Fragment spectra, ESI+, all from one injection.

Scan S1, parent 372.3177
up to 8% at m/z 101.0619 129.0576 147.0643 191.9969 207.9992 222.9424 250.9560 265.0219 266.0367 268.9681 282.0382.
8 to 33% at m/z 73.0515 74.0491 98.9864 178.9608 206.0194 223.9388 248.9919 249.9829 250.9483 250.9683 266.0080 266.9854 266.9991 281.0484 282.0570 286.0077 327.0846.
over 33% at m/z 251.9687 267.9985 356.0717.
No annotation. Retention time: 22.2 min.

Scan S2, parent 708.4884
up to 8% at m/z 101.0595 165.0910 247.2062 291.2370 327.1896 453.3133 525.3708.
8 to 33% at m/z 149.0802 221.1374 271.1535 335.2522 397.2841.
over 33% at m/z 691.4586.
No annotation. Retention time: 30.4 min.

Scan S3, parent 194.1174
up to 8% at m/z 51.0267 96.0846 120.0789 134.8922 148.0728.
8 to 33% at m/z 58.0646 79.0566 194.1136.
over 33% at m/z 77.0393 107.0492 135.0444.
Composition C11H16NO2+; not identified further. Retention time: 25.2 min.
Annotated peaks: 58.0646: C3H8N+ | 77.0393: C6H5+ | 107.0492: C7H7O+ | 135.0444: C8H7O2+

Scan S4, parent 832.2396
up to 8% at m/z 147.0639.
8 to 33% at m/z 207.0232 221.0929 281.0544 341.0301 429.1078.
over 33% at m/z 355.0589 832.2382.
Not annotated. Retention time: 31.1 min.

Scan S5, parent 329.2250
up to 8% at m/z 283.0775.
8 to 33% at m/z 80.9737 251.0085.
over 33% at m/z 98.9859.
Unknown. Retention time: 27.4 min.

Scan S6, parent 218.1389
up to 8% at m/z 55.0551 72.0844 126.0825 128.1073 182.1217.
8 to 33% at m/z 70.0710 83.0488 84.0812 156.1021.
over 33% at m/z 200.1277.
Composition C10H20NO4+; not identified further. Retention time: 29.7 min.
Annotated peaks: 55.0551: C4H7+ | 83.0488: C5H7O+ | 84.0812: C5H10N+ | 128.1073: C7H14NO+ | 156.1021: C8H14NO2+ | 200.1277: C10H18NO3+

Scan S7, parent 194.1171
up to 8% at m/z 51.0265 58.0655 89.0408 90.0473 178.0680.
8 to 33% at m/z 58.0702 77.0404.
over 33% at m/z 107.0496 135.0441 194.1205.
Composition C11H16NO2+; not identified further. Retention time: 29.6 min.
Annotated peaks: 107.0496: C7H7O+ | 135.0441: C8H7O2+

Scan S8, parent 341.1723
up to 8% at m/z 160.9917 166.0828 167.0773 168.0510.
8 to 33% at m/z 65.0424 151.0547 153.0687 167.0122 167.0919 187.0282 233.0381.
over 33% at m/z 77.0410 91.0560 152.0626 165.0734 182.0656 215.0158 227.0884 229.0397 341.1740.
Unknown. Retention time: 22.2 min.

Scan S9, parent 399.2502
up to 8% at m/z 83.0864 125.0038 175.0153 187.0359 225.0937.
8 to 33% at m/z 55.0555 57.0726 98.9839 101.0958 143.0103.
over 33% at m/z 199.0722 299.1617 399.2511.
Tri(butoxyethyl)phosphate, C18H39O7P, [M+H]+, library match (level 2). SMILES O(CCCC)CCOP(=O)(OCCOCCCC)OCCOCCCC. Retention time: 30.6 min.
Annotated peaks: 83.0864: C6H11+ | 98.9839: H4O4P+ | 101.0958: C6H13O+ | 143.0103: C2H8O5P+ | 299.1617: C12H28O6P+ | 399.2511: C18H40O7P+ (precursor)

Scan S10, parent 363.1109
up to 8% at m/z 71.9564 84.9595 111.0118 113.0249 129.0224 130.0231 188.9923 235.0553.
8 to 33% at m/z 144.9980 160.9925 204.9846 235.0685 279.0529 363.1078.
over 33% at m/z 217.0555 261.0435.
Not annotated. Retention time: 31.1 min.

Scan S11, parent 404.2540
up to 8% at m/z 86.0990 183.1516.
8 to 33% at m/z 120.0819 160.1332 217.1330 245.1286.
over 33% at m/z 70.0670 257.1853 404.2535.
Ion C22H34N3O4+, likely [M+H]+ of C22H33N3O4; structure open. Retention time: 17.8 min.
Annotated peaks: 120.0819: C8H10N+ | 160.1332: C8H18NO2+ | 217.1330: C13H17N2O+ | 245.1286: C14H17N2O2+ | 257.1853: C13H25N2O3+ | 404.2535: C22H34N3O4+ (precursor)

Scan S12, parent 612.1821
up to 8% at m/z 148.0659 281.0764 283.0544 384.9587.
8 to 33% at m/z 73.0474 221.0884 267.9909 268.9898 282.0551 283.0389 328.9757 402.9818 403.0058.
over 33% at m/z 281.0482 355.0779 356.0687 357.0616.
Not annotated. Retention time: 25.0 min.

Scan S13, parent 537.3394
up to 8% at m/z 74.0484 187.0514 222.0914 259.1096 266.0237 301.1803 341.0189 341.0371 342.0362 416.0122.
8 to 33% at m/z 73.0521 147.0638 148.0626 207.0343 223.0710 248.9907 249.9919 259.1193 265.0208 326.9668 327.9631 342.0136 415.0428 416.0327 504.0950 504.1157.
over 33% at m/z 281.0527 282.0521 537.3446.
Not annotated. Retention time: 29.0 min.

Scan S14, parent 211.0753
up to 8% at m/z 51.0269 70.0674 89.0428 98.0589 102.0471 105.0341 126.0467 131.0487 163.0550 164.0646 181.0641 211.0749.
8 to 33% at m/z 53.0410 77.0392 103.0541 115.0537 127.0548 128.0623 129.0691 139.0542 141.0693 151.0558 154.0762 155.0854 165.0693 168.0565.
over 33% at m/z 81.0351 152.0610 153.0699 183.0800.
Composition C14H11O2+; not identified further. Retention time: 17.1 min.
Annotated peaks: 77.0392: C6H5+ | 103.0541: C8H7+ | 115.0537: C9H7+ | 127.0548: C10H7+ | 128.0623: C10H8+• | 129.0691: C10H9+ | 131.0487: C9H7O+ | 139.0542: C11H7+ | 141.0693: C11H9+ | 153.0699: C12H9+ | 155.0854: C12H11+ | 163.0550: C13H7+ | 165.0693: C13H9+ | 181.0641: C13H9O+ | 183.0800: C13H11O+ | 211.0749: C14H11O2+ (precursor)

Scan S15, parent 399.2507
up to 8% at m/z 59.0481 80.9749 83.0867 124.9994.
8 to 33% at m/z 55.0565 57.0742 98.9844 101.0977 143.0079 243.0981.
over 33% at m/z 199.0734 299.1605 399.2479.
Tri(butoxyethyl)phosphate, C18H39O7P, [M+H]+, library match (level 2). SMILES CCCCOCCOP(=O)(OCCOCCCC)OCCOCCCC. (Organic acids and derivatives / Organic phosphoric acids and derivatives). Retention time: 30.6 min.
Annotated peaks: 98.9844: H4O4P+ | 124.9994: C2H6O4P+ | 199.0734: C6H16O5P+ | 399.2479: C18H40O7P+ (precursor)

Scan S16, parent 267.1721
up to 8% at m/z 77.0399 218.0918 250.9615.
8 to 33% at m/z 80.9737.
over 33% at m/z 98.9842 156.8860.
Ion C12H28O4P+, likely [M+H]+ of C12H27O4P; structure open. Class: Organic phosphoric acids and derivatives. Retention time: 29.7 min.
Annotated peaks: 80.9737: H2O3P+ | 98.9842: H4O4P+
Chance of each structure for C12H27O4P [M+H]+: Tributyl phosphate, CCCCOP(=O)(OCCCC)OCCCC (0.49) | Triisobutyl phosphate, CC(C)COP(=O)(OCC(C)C)OCC(C)C (0.06) | something else (0.45)

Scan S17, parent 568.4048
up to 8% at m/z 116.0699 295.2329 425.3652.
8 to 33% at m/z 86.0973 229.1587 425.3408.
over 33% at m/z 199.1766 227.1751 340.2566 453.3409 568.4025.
Ion C29H54N5O6+, likely [M+H]+ of C29H53N5O6; structure open. Class: Polypeptides. Retention time: 17.0 min.
Annotated peaks: 86.0973: C5H12N+ | 116.0699: C5H10NO2+ | 227.1751: C12H23N2O2+ | 229.1587: C16H21O+ | 295.2329: C12H31N4O4+ | 340.2566: C13H34N5O5+ | 425.3408: C27H43N3O+• | 568.4025: C29H54N5O6+ (precursor)
Chance of each structure for C29H53N5O6 [M+H]+: CCC(C)C(N)C(=O)NC(CC(C)C)C(=O)NC(C(=O)NC(C(=O)N1CCCC1C(=O)O)C(C)CC)C(C)CC (in silico) (0.07) | CCC(C)C(NC(=O)C(CC(C)C)NC(=O)C(N)CC(C)C)C(=O)NC(CC(C)C)C(=O)N1CCCC1C(=O)O (in silico) (0.03) | something else (0.90)

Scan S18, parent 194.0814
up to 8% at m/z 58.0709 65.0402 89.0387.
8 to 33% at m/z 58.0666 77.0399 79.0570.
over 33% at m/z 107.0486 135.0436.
Composition C10H12NO3+; not identified further. Retention time: 29.8 min.
Annotated peaks: 89.0387: C7H5+ | 107.0486: C7H7O+ | 135.0436: C8H7O2+

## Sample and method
Source given for the study: vinegar
Acquired on: Agilent 5977B,  TripleTOF5600
Material: commercial vinegar
Data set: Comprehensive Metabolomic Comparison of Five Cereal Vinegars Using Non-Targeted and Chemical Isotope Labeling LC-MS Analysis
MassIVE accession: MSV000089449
